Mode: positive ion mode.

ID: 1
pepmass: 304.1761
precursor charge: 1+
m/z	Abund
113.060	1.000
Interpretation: The ion is C14H26NO6+. CE 20.
Peaks:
- m/z 113.060 C6H9O2+

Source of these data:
Source given for the study: Homo sapiens
Dataset: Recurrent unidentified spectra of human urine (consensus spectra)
